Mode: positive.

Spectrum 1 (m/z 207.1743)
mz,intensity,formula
81.070,15,C6H9+
93.070,9,C7H9+
95.086,20,C7H11+
105.070,26,C8H9+
107.086,18,C8H11+
109.101,16,C8H13+ (loss of C6H10O)
119.086,23,C9H11+ (loss of C5H12O)
133.101,34,C10H13+ (loss of C4H10O)
147.117,30,C11H15+ (loss of C3H8O)
149.133,100,C11H17+ (loss of C3H6O)
161.132,6,C12H17+ (loss of C2H6O)
165.114,6,
189.164,48,C14H21+ (loss of H2O)
207.175,46,precursor
Identity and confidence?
The ion is C14H23O+. tR 6.1 min.
Ranked candidates for C14H22O [M+H]+: alpha-Irone, CC(=O)C=CC1C(C)=CCC(C)C1(C)C, p=0.10; not listed, p=0.90

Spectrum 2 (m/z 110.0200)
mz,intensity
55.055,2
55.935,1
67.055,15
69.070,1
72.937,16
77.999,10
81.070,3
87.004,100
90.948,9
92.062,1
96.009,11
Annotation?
Unassigned. tR 6.4 min.

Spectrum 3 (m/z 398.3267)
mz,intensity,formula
60.081,12,C3H10N+
85.029,100,C4H5O2+
107.085,2,
144.102,3,
185.053,2,
398.326,41,precursor
Best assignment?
The ion is C23H44NO4+. Likely class: Fatty Acyls. tR 6.2 min.

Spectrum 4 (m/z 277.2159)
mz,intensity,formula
67.055,27,C5H7+
69.070,10,C5H9+
79.054,27,C6H7+
81.070,34,C6H9+
93.070,59,C7H9+
95.085,33,C7H11+
107.085,31,C8H11+
109.101,10,C8H13+
119.086,16,C9H11+
121.101,29,C9H13+
133.102,16,C10H13+
135.117,31,C10H15+
149.133,18,C11H17+
277.216,100,precursor
Identity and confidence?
The ion is C18H29O2+. tR 6.4 min.

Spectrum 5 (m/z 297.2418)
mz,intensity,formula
67.055,62,C5H7+
69.070,24,C5H9+
79.054,11,C6H7+
81.070,96,C6H9+
93.070,26,C7H9+
95.086,100,C7H11+
107.086,20,C8H11+
109.101,58,C8H13+
121.101,28,C9H13+
123.117,26,C9H15+
135.117,35,C10H15+
261.221,37,C18H29O+ (loss of 2 H2O)
279.232,90,C18H31O2+ (loss of H2O)
297.243,36,precursor
Annotation?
The ion is C18H33O3+. tR 6.2 min.

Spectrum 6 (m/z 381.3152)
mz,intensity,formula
81.070,12,C6H9+
95.086,40,C7H11+
105.070,11,C8H9+
107.086,20,C8H11+
109.101,24,C8H13+
133.101,21,C10H13+
145.101,10,C11H13+
149.133,57,C11H17+
159.117,10,C12H15+
161.133,21,C12H17+
173.132,10,C13H17+
175.148,12,C13H19+
189.164,9,C14H21+
381.316,100,precursor
What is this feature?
The ion is C27H41O+. tR 6.1 min.

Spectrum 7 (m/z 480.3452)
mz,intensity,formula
60.081,7,C3H10N+
71.073,2,
83.086,1,
86.097,46,C5H12N+
104.107,100,C5H14NO+
106.085,1,
125.000,33,C2H6O4P+
181.026,23,C5H10O5P+
184.073,34,C5H15NO4P+
240.100,14,C8H19NO5P+
480.347,73,precursor
What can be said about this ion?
The ion is C24H51NO6P+. tR 6.4 min.

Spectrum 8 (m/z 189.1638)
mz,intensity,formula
91.054,7,C7H7+ (loss of C7H14)
95.086,15,C7H11+ (loss of C7H10)
105.070,28,C8H9+ (loss of C6H12)
119.086,43,C9H11+ (loss of C5H10)
133.101,42,C10H13+ (loss of C4H8)
147.117,39,C11H15+ (loss of C3H6)
148.088,9,
149.024,8,
170.799,10,
189.164,100,precursor
Best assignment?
The ion is C14H21+. tR 6.0 min.
Ranked candidates for C14H22O [M+H-H2O]+: C=C(C)C1CCC2(C)CCC(O)C=C2C1, p=0.09; CC1=CC2(C=CC(C)O2)C(C(C)C)CC1, p=0.03; 7,7-dimethyl-6-methylidenetricyclo[6.2.1.01,5]undecan-3-ol, C=C1C2CC(O)CC23CCC(C3)C1(C)C, p=0.03; not listed, p=0.85

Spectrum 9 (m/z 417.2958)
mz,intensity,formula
60.045,8,C2H6NO+
97.102,5,C7H13+
106.050,39,C3H8NO3+
116.034,16,C4H6NO3+
135.117,3,
145.061,100,C5H9N2O3+
237.221,6,C16H29O+
266.246,6,
284.258,5,C17H34NO2+
312.254,11,C18H34NO3+
344.133,4,
381.279,6,
399.285,19,C21H39N2O5+ (loss of H2O)
Which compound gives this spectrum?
C21H41N2O6+; most likely C21H40N2O6 as [M+H]+. No structure assigned. tR 6.0 min.
Ranked candidates for C21H40N2O6 [M+H]+: CCCCCCCCCCCCCC(O)CC(=O)NCC(=O)NC(CO)C(=O)O (in silico), p=0.15; CC(C)CCCCCCCCCCC(O)CC(=O)NCC(=O)NC(CO)C(=O)O (in silico), p=0.06; not listed, p=0.79

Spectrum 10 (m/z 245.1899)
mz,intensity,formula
61.933,5,
81.070,8,C6H9+
91.950,6,
119.086,7,C9H11+
147.117,9,C11H15+ (loss of C6H10O)
159.118,11,C12H15+ (loss of C5H10O)
161.133,14,C12H17+ (loss of C5H8O)
171.117,10,C13H15+ (loss of C4H10O)
173.133,59,C13H17+ (loss of C4H8O)
175.149,10,C13H19+ (loss of C4H6O)
187.149,10,C14H19+ (loss of C3H6O)
227.179,36,C17H23+ (loss of H2O)
245.190,100,precursor
Identity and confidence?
The ion is C17H25O+. tR 6.2 min.

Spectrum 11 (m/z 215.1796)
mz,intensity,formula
95.086,5,C7H11+
105.070,5,C8H9+
107.085,6,C8H11+
109.101,4,C8H13+
119.085,4,C9H11+ (loss of C7H12)
121.101,7,C9H13+ (loss of C7H10)
131.086,6,C10H11+ (loss of C6H12)
133.102,13,C10H13+ (loss of C6H10)
145.102,24,C11H13+ (loss of C5H10)
157.026,5,
159.117,35,C12H15+ (loss of C4H8)
173.133,25,C13H17+ (loss of C3H6)
187.148,9,C14H19+ (loss of C2H4)
215.180,100,precursor
Best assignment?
The ion is C16H23+. tR 6.1 min.

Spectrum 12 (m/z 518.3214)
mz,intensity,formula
67.055,3,
69.037,4,
86.097,5,C5H12N+
104.107,100,C5H14NO+
146.982,19,C2H5NaO4P+
313.273,8,C19H37O3+
411.236,4,
459.247,36,C21H41NaO7P+ (loss of C3H9N)
460.252,5,
467.095,4,
Best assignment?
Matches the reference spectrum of LPC 16:0: C24H50NO7P, ion [M+Na]+. tR 6.2 min.

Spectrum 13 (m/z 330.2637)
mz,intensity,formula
57.070,6,C4H9+
69.070,10,C5H9+
76.040,100,C2H6NO2+
81.070,9,C6H9+
83.086,10,C6H11+
95.086,5,C7H11+
97.102,10,C7H13+
107.086,6,C8H11+
121.101,12,C9H13+
135.117,10,C10H15+
149.133,5,C11H17+
219.211,7,C16H27+
237.221,6,C16H29O+ (loss of C2H7NO3)
312.254,16,C18H34NO3+ (loss of H2O)
Annotation?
C18H35NO4, seen as [M+H]+. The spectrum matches 3-hydroxyhexadecanoyl glycine, CCCCCCCCCCCCCC(O)CC(=O)NCC(=O)O (MSI level 2). Chain isomers are possible. tR 6.5 min.

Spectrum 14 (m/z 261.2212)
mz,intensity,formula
67.055,17,C5H7+
79.054,12,C6H7+
81.070,29,C6H9+
91.054,13,C7H7+
93.070,16,C7H9+
95.086,20,C7H11+
107.086,16,C8H11+
121.101,48,C9H13+
133.101,14,C10H13+
135.117,23,C10H15+
147.117,17,C11H15+
161.133,16,C12H17+
243.210,21,C18H27+ (loss of H2O)
261.221,100,precursor
Which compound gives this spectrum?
The ion is C18H29O+. tR 6.2 min.

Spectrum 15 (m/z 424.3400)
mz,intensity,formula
55.055,2,
60.081,17,C3H10N+
69.070,7,C5H9+
81.070,5,C6H9+
83.086,5,C6H11+
85.029,100,C4H5O2+
95.086,4,
109.101,4,
119.086,2,
133.102,2,
144.102,2,
147.116,2,
187.147,2,
424.342,41,precursor
Identity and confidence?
The ion is C25H46NO4+. Likely class: Fatty Acyls. tR 6.4 min.

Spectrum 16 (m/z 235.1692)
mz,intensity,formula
57.070,22,C4H9+
65.089,2,
70.045,2,
75.003,2,
121.892,2,
129.137,2,
179.107,30,C11H15O2+ (loss of C4H8)
189.165,2,
235.170,100,precursor
Best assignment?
C15H23O2+; most likely C15H22O2 as [M+H]+. No structure assigned. tR 6.3 min.
Ranked candidates for C15H22O2 [M+H]+: 3,5-Ditert-butyl-4-hydroxybenzaldehyde, CC(C)(C)c1cc(C=O)cc(C(C)(C)C)c1O, p=0.46; 3,5-Di-tert-butylsalicylaldehyde, CC(C)(C)c1cc(C=O)c(O)c(C(C)(C)C)c1, p=0.08; 1-(4-butoxyphenyl)pentan-1-one, CCCCOc1ccc(C(=O)CCCC)cc1, p=0.04; not listed, p=0.42

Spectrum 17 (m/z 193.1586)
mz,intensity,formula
81.070,21,C6H9+
93.070,44,C7H9+
95.086,36,C7H11+ (loss of C6H10O)
105.070,27,C8H9+ (loss of C5H12O)
107.086,64,C8H11+ (loss of C5H10O)
109.101,20,C8H13+ (loss of C5H8O)
119.086,54,C9H11+ (loss of C4H10O)
121.101,16,C9H13+ (loss of C4H8O)
133.101,36,C10H13+ (loss of C3H8O)
135.044,31,
135.117,71,C10H15+ (loss of C3H6O)
147.117,19,C11H15+ (loss of C2H6O)
175.148,100,C13H19+ (loss of H2O)
193.159,54,precursor
Annotation?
The ion is C13H21O+. tR 6.1 min.
Ranked candidates: Ionone, CC(=O)C=CC1C(C)=CCCC1(C)C as [M+H]+, p=0.10; 4-(6,6-dimethyl-2-bicyclo[3.1.1]hept-2-enyl)butan-2-one, CC(=O)CCC1=CCC2CC1C2(C)C as [M+H]+, p=0.03; C=C1CCC(O)C(C)(C)C1CCC(C)=O as [M+H-H2O]+, p=0.03; not listed, p=0.84

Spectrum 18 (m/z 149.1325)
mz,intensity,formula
53.025,6,
55.007,5,
79.055,35,C6H7+ (loss of C5H10)
81.070,27,C6H9+ (loss of C5H8)
81.090,6,
93.070,75,C7H9+ (loss of C4H8)
105.034,13,
105.070,7,C8H9+ (loss of C3H8)
107.086,49,C8H11+ (loss of C3H6)
121.029,10,
121.102,31,C9H13+ (loss of C2H4)
131.086,7,
149.133,100,precursor
Which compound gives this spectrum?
The ion is C11H17+. tR 6.2 min.

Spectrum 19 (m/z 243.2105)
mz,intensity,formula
67.055,4,C5H7+
119.086,4,C9H11+
121.101,21,C9H13+
131.085,5,C10H11+
133.101,14,C10H13+
135.117,12,C10H15+
145.101,11,C11H13+ (loss of C7H14)
147.117,25,C11H15+ (loss of C7H12)
159.117,13,C12H15+ (loss of C6H12)
161.133,22,C12H17+ (loss of C6H10)
173.133,10,C13H17+ (loss of C5H10)
187.148,10,C14H19+ (loss of C4H8)
201.164,5,C15H21+ (loss of C3H6)
243.211,100,precursor
What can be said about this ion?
The ion is C18H27+. tR 6.2 min.

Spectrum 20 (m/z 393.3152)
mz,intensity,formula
95.086,24,C7H11+
107.086,27,C8H11+
109.101,28,C8H13+
121.101,12,C9H13+
145.101,11,C11H13+
147.117,20,C11H15+
149.132,20,C11H17+
159.117,12,C12H15+
163.148,27,C12H19+
185.133,11,C14H17+
187.148,12,C14H19+
293.227,10,C22H29+
375.306,27,C28H39+ (loss of H2O)
393.315,100,precursor
Annotation?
The ion is C28H41O+. tR 6.1 min.

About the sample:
Organism or sample type: Mus musculus
MS platform: Q Exactive
Preparation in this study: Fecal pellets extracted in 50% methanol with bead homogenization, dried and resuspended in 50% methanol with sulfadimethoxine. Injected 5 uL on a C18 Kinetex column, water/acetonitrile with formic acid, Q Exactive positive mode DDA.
Sample metadata: strain: C57BL/6N; latitude and longitude as deposited: 40.10 N, 107.25 W; treatment: vehicle (borate-buffered saline); setting: normal light:dark cycle; time: day 62; material: feces; method: C18 reverse phase, positive mode, Q Exactive; social defeat: SD
Title: ONR Primary - Stool
Keywords: GNPS, stool, sleep, metabolomics
